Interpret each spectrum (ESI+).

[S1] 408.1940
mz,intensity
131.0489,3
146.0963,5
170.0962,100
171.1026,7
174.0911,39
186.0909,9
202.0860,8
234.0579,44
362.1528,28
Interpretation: Ion C20H30N3O4S+, likely [M+H]+ of C20H29N3O4S; structure open. Class: Naphthalenes. Estimated probability 0.94. Eluted at 1093 s.
Fragment ions: 146.0963 C10H12N+; 170.0962 C12H12N+; 171.1026 C9H15O3+; 174.0911 C11H12NO+; 186.0909 C12H12NO+; 202.0860 C12H12NO2+
Candidates for C20H29N3O4S [M+H]+, with the chance of each: CCOC(=O)NCCCCCNS(=O)(=O)c1cccc2c(N(C)C)cccc12 (in silico) 0.16; none of these 0.84

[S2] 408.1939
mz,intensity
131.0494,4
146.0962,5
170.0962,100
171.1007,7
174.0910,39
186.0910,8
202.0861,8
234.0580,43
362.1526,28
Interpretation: Ion C20H30N3O4S+, likely [M+H]+ of C20H29N3O4S; structure open. Estimated probability 0.94. Eluted at 1085 s.
Fragment ions: 146.0962 C10H12N+; 170.0962 C12H12N+; 174.0910 C11H12NO+; 186.0910 C12H12NO+; 202.0861 C12H12NO2+; 234.0580 C12H12NO2S+
Candidates for C20H29N3O4S [M+H]+, with the chance of each: CCOC(=O)NCCCCCNS(=O)(=O)c1cccc2c(N(C)C)cccc12 (in silico) 0.16; none of these 0.84

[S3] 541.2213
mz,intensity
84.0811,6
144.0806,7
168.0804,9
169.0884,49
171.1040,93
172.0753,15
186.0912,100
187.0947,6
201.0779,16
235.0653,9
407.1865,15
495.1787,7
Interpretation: Best formula C24H26F2N10O3 as [M+H]+; not identified further. Eluted at 1090 s.
Fragment ions: 84.0811 C5H10N+; 144.0806 C10H10N+; 169.0884 C7H10FN4+; 171.1040 C7H12FN4+; 235.0653 C7H9F2N4O3+

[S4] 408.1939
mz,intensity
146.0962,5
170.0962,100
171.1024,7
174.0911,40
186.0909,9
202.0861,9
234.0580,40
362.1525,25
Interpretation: Ion C20H30N3O4S+, likely [M+H]+ of C20H29N3O4S; structure open. Estimated probability 0.94. Eluted at 1091 s.
Fragment ions: 146.0962 C10H12N+; 170.0962 C12H12N+; 174.0911 C11H12NO+; 186.0909 C12H12NO+; 202.0861 C12H12NO2+; 234.0580 C12H12NO2S+
Candidates for C20H29N3O4S [M+H]+, with the chance of each: CCOC(=O)NCCCCCNS(=O)(=O)c1cccc2c(N(C)C)cccc12 (in silico) 0.16; none of these 0.84

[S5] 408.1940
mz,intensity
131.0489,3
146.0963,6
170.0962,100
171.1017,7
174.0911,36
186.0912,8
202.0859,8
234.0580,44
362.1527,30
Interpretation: Ion C20H30N3O4S+, likely [M+H]+ of C20H29N3O4S; structure open. Class: Naphthalenes. Estimated probability 0.94. Eluted at 1083 s.
Fragment ions: 146.0963 C10H12N+; 170.0962 C12H12N+; 174.0911 C11H12NO+; 186.0912 C12H12NO+; 202.0859 C12H12NO2+; 234.0580 C12H12NO2S+
Candidates for C20H29N3O4S [M+H]+, with the chance of each: CCOC(=O)NCCCCCNS(=O)(=O)c1cccc2c(N(C)C)cccc12 (in silico) 0.16; none of these 0.84

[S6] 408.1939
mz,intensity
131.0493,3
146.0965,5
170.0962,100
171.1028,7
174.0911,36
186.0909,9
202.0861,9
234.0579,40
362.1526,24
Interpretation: Ion C20H30N3O4S+, likely [M+H]+ of C20H29N3O4S; structure open. Estimated probability 0.94. Eluted at 1092 s.
Fragment ions: 146.0965 C10H12N+; 170.0962 C12H12N+; 171.1028 C9H15O3+; 174.0911 C11H12NO+; 186.0909 C12H12NO+; 202.0861 C12H12NO2+; 234.0579 C12H12NO2S+
Candidates for C20H29N3O4S [M+H]+, with the chance of each: CCOC(=O)NCCCCCNS(=O)(=O)c1cccc2c(N(C)C)cccc12 (in silico) 0.16; none of these 0.84

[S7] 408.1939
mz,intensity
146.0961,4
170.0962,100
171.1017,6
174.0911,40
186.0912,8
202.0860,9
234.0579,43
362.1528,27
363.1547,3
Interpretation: Ion C20H30N3O4S+, likely [M+H]+ of C20H29N3O4S; structure open. Estimated probability 0.94. Eluted at 1089 s.
Fragment ions: 170.0962 C12H12N+; 174.0911 C11H12NO+; 186.0912 C12H12NO+; 202.0860 C12H12NO2+
Candidates for C20H29N3O4S [M+H]+, with the chance of each: CCOC(=O)NCCCCCNS(=O)(=O)c1cccc2c(N(C)C)cccc12 (in silico) 0.16; none of these 0.84

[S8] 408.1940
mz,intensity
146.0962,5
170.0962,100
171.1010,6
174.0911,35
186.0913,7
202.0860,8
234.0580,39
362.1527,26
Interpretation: Ion C20H30N3O4S+, likely [M+H]+ of C20H29N3O4S; structure open. Class: Naphthalenes. Estimated probability 0.94. Eluted at 1089 s.
Fragment ions: 146.0962 C10H12N+; 170.0962 C12H12N+; 174.0911 C11H12NO+; 186.0913 C12H12NO+; 202.0860 C12H12NO2+; 234.0580 C12H12NO2S+
Candidates for C20H29N3O4S [M+H]+, with the chance of each: CCOC(=O)NCCCCCNS(=O)(=O)c1cccc2c(N(C)C)cccc12 (in silico) 0.16; none of these 0.84

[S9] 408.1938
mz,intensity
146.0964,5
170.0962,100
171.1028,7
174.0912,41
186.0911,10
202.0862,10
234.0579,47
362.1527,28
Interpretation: Ion C20H30N3O4S+, likely [M+H]+ of C20H29N3O4S; structure open. Estimated probability 0.94. Eluted at 1095 s.
Fragment ions: 146.0964 C10H12N+; 170.0962 C12H12N+; 171.1028 C9H15O3+; 174.0912 C11H12NO+; 186.0911 C12H12NO+; 202.0862 C12H12NO2+
Candidates for C20H29N3O4S [M+H]+, with the chance of each: CCOC(=O)NCCCCCNS(=O)(=O)c1cccc2c(N(C)C)cccc12 (in silico) 0.16; none of these 0.84

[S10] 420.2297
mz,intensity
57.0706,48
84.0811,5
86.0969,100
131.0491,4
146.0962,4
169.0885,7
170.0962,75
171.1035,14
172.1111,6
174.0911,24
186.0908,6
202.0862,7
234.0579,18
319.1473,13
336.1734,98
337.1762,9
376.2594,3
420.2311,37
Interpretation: Ion C22H34N3O3S+, likely [M+H]+ of C22H33N3O3S; structure open. Class: Naphthalenes. Estimated probability 0.98. Eluted at 1093 s.
Fragment ions: 57.0706 C4H9+; 84.0811 C5H10N+; 86.0969 C5H12N+; 170.0962 C12H12N+; 174.0911 C11H12NO+; 186.0908 C12H12NO+; 202.0862 C12H12NO2+; 319.1473 C17H23N2O2S+; 420.2311 C22H34N3O3S+ (precursor)
Candidates for C22H33N3O3S [M+H]+, with the chance of each: CC(C)CC(=O)NCCCCCNS(=O)(=O)c1cccc2c(N(C)C)cccc12 (in silico) 0.20; none of these 0.80

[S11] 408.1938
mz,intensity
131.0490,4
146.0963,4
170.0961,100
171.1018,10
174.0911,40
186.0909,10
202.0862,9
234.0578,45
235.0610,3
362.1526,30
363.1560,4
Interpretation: Ion C20H30N3O4S+, likely [M+H]+ of C20H29N3O4S; structure open. Class: Naphthalenes. Estimated probability 0.94. Eluted at 1095 s.
Fragment ions: 131.0490 C9H7O+; 146.0963 C10H12N+; 170.0961 C12H12N+; 174.0911 C11H12NO+; 186.0909 C12H12NO+; 202.0862 C12H12NO2+
Candidates for C20H29N3O4S [M+H]+, with the chance of each: CCOC(=O)NCCCCCNS(=O)(=O)c1cccc2c(N(C)C)cccc12 (in silico) 0.16; none of these 0.84

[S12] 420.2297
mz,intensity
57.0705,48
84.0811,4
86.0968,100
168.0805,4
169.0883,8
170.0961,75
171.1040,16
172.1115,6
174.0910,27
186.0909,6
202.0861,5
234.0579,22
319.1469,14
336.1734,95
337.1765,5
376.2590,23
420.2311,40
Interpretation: Ion C22H34N3O3S+, likely [M+H]+ of C22H33N3O3S; structure open. Class: Naphthalenes. Estimated probability 0.97. Eluted at 1096 s.
Fragment ions: 57.0705 C4H9+; 86.0968 C5H12N+; 170.0961 C12H12N+; 171.1040 C12H13N+•; 174.0910 C11H12NO+; 186.0909 C12H12NO+; 202.0861 C12H12NO2+; 234.0579 C12H12NO2S+; 420.2311 C22H34N3O3S+ (precursor)
Candidates for C22H33N3O3S [M+H]+, with the chance of each: CC(C)CC(=O)NCCCCCNS(=O)(=O)c1cccc2c(N(C)C)cccc12 (in silico) 0.20; none of these 0.80

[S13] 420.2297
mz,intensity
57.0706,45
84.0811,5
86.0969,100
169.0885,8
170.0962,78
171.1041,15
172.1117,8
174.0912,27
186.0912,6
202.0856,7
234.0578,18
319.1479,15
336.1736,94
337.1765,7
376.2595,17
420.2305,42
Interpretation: Ion C22H34N3O3S+, likely [M+H]+ of C22H33N3O3S; structure open. Class: Naphthalenes. Estimated probability 0.97. Eluted at 1095 s.
Fragment ions: 57.0706 C4H9+; 84.0811 C5H10N+; 86.0969 C5H12N+; 170.0962 C12H12N+; 171.1041 C12H13N+•; 172.1117 C12H14N+; 174.0912 C11H12NO+; 186.0912 C12H12NO+; 319.1479 C17H23N2O2S+; 376.2595 C21H34N3O3+; 420.2305 C22H34N3O3S+ (precursor)
Candidates for C22H33N3O3S [M+H]+, with the chance of each: CC(C)CC(=O)NCCCCCNS(=O)(=O)c1cccc2c(N(C)C)cccc12 (in silico) 0.20; none of these 0.80

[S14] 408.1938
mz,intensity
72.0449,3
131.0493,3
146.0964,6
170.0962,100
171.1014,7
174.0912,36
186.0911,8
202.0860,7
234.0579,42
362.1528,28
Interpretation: Ion C20H30N3O4S+, likely [M+H]+ of C20H29N3O4S; structure open. Class: Naphthalenes. Estimated probability 0.94. Eluted at 1084 s.
Fragment ions: 146.0964 C10H12N+; 170.0962 C12H12N+; 174.0912 C11H12NO+; 186.0911 C12H12NO+; 202.0860 C12H12NO2+
Candidates for C20H29N3O4S [M+H]+, with the chance of each: CCOC(=O)NCCCCCNS(=O)(=O)c1cccc2c(N(C)C)cccc12 (in silico) 0.16; none of these 0.84

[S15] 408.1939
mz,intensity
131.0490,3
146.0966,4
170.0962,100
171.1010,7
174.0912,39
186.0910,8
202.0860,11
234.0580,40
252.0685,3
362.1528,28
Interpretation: Ion C20H30N3O4S+, likely [M+H]+ of C20H29N3O4S; structure open. Class: Naphthalenes. Estimated probability 0.94. Eluted at 1093 s.
Fragment ions: 146.0966 C10H12N+; 170.0962 C12H12N+; 174.0912 C11H12NO+; 186.0910 C12H12NO+; 202.0860 C12H12NO2+; 234.0580 C12H12NO2S+
Candidates for C20H29N3O4S [M+H]+, with the chance of each: CCOC(=O)NCCCCCNS(=O)(=O)c1cccc2c(N(C)C)cccc12 (in silico) 0.16; none of these 0.84

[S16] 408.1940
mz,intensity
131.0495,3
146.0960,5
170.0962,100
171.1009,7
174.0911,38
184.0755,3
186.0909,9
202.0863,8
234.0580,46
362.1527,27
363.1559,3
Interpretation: Ion C20H30N3O4S+, likely [M+H]+ of C20H29N3O4S; structure open. Class: Naphthalenes. Estimated probability 0.94. Eluted at 1090 s.
Fragment ions: 146.0960 C10H12N+; 170.0962 C12H12N+; 174.0911 C11H12NO+; 186.0909 C12H12NO+; 202.0863 C12H12NO2+; 234.0580 C12H12NO2S+
Candidates for C20H29N3O4S [M+H]+, with the chance of each: CCOC(=O)NCCCCCNS(=O)(=O)c1cccc2c(N(C)C)cccc12 (in silico) 0.16; none of these 0.84

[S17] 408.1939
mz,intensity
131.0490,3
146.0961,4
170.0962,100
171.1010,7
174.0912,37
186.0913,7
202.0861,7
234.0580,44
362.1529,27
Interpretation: Ion C20H30N3O4S+, likely [M+H]+ of C20H29N3O4S; structure open. Estimated probability 0.94. Eluted at 1088 s.
Fragment ions: 146.0961 C10H12N+; 170.0962 C12H12N+; 174.0912 C11H12NO+; 186.0913 C12H12NO+; 202.0861 C12H12NO2+; 234.0580 C12H12NO2S+
Candidates for C20H29N3O4S [M+H]+, with the chance of each: CCOC(=O)NCCCCCNS(=O)(=O)c1cccc2c(N(C)C)cccc12 (in silico) 0.16; none of these 0.84

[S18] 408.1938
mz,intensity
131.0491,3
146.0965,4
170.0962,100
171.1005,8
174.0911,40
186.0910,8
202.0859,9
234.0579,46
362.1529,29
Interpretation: Ion C20H30N3O4S+, likely [M+H]+ of C20H29N3O4S; structure open. Class: Naphthalenes. Estimated probability 0.94. Eluted at 1087 s.
Fragment ions: 146.0965 C10H12N+; 170.0962 C12H12N+; 174.0911 C11H12NO+; 186.0910 C12H12NO+; 202.0859 C12H12NO2+
Candidates for C20H29N3O4S [M+H]+, with the chance of each: CCOC(=O)NCCCCCNS(=O)(=O)c1cccc2c(N(C)C)cccc12 (in silico) 0.16; none of these 0.84

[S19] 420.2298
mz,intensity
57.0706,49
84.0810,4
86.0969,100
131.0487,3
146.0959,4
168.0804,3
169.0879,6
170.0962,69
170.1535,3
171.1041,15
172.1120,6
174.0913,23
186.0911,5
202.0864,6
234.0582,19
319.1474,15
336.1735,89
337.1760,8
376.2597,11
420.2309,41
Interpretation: Ion C22H34N3O3S+, likely [M+H]+ of C22H33N3O3S; structure open. Class: Naphthalenes. Estimated probability 0.97. Eluted at 1094 s.
Fragment ions: 57.0706 C4H9+; 84.0810 C5H10N+; 86.0969 C5H12N+; 146.0959 C10H12N+; 170.0962 C12H12N+; 171.1041 C12H13N+•; 172.1120 C12H14N+; 174.0913 C11H12NO+; 186.0911 C12H12NO+; 202.0864 C12H12NO2+; 234.0582 C12H12NO2S+; 319.1474 C17H23N2O2S+; 376.2597 C21H34N3O3+; 420.2309 C22H34N3O3S+ (precursor)
Candidates for C22H33N3O3S [M+H]+, with the chance of each: CC(C)CC(=O)NCCCCCNS(=O)(=O)c1cccc2c(N(C)C)cccc12 (in silico) 0.20; none of these 0.80

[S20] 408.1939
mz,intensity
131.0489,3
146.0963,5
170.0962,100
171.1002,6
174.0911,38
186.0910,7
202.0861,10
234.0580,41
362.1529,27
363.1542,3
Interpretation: Ion C20H30N3O4S+, likely [M+H]+ of C20H29N3O4S; structure open. Estimated probability 0.94. Eluted at 1086 s.
Fragment ions: 146.0963 C10H12N+; 170.0962 C12H12N+; 174.0911 C11H12NO+; 186.0910 C12H12NO+; 202.0861 C12H12NO2+; 234.0580 C12H12NO2S+
Candidates for C20H29N3O4S [M+H]+, with the chance of each: CCOC(=O)NCCCCCNS(=O)(=O)c1cccc2c(N(C)C)cccc12 (in silico) 0.16; none of these 0.84

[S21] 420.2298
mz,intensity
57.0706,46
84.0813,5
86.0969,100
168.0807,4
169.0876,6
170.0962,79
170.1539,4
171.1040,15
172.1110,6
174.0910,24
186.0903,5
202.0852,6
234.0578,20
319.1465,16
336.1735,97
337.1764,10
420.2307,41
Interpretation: Ion C22H34N3O3S+, likely [M+H]+ of C22H33N3O3S; structure open. Class: Naphthalenes. Estimated probability 0.97. Eluted at 1091 s.
Fragment ions: 57.0706 C4H9+; 84.0813 C5H10N+; 86.0969 C5H12N+; 170.0962 C12H12N+; 171.1040 C12H13N+•; 174.0910 C11H12NO+; 420.2307 C22H34N3O3S+ (precursor)
Candidates for C22H33N3O3S [M+H]+, with the chance of each: CC(C)CC(=O)NCCCCCNS(=O)(=O)c1cccc2c(N(C)C)cccc12 (in silico) 0.20; none of these 0.80

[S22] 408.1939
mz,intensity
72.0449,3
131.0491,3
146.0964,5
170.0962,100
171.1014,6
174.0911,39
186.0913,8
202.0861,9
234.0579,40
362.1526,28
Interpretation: Ion C20H30N3O4S+, likely [M+H]+ of C20H29N3O4S; structure open. Class: Naphthalenes. Estimated probability 0.94. Eluted at 1094 s.
Fragment ions: 146.0964 C10H12N+; 170.0962 C12H12N+; 174.0911 C11H12NO+; 186.0913 C12H12NO+; 202.0861 C12H12NO2+
Candidates for C20H29N3O4S [M+H]+, with the chance of each: CCOC(=O)NCCCCCNS(=O)(=O)c1cccc2c(N(C)C)cccc12 (in silico) 0.16; none of these 0.84

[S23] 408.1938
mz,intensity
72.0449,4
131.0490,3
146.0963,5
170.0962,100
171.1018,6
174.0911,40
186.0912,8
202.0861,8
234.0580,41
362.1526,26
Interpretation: Ion C20H30N3O4S+, likely [M+H]+ of C20H29N3O4S; structure open. Class: Naphthalenes. Estimated probability 0.94. Eluted at 1087 s.
Fragment ions: 146.0963 C10H12N+; 170.0962 C12H12N+; 174.0911 C11H12NO+; 186.0912 C12H12NO+; 202.0861 C12H12NO2+; 234.0580 C12H12NO2S+
Candidates for C20H29N3O4S [M+H]+, with the chance of each: CCOC(=O)NCCCCCNS(=O)(=O)c1cccc2c(N(C)C)cccc12 (in silico) 0.16; none of these 0.84

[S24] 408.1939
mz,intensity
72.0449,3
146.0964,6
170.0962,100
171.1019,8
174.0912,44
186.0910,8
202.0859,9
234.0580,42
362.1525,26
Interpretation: Ion C20H30N3O4S+, likely [M+H]+ of C20H29N3O4S; structure open. Class: Naphthalenes. Estimated probability 0.94. Eluted at 1091 s.
Fragment ions: 146.0964 C10H12N+; 170.0962 C12H12N+; 174.0912 C11H12NO+; 186.0910 C12H12NO+; 202.0859 C12H12NO2+; 234.0580 C12H12NO2S+
Candidates for C20H29N3O4S [M+H]+, with the chance of each: CCOC(=O)NCCCCCNS(=O)(=O)c1cccc2c(N(C)C)cccc12 (in silico) 0.16; none of these 0.84

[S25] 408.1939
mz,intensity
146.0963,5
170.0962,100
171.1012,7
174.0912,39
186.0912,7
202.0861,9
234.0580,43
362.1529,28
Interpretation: Ion C20H30N3O4S+, likely [M+H]+ of C20H29N3O4S; structure open. Class: Naphthalenes. Estimated probability 0.94. Eluted at 1085 s.
Fragment ions: 146.0963 C10H12N+; 170.0962 C12H12N+; 174.0912 C11H12NO+; 186.0912 C12H12NO+; 202.0861 C12H12NO2+; 234.0580 C12H12NO2S+
Candidates for C20H29N3O4S [M+H]+, with the chance of each: CCOC(=O)NCCCCCNS(=O)(=O)c1cccc2c(N(C)C)cccc12 (in silico) 0.16; none of these 0.84

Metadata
Source given for the study: environmental samples
Method: carboxylic derivatization
Study: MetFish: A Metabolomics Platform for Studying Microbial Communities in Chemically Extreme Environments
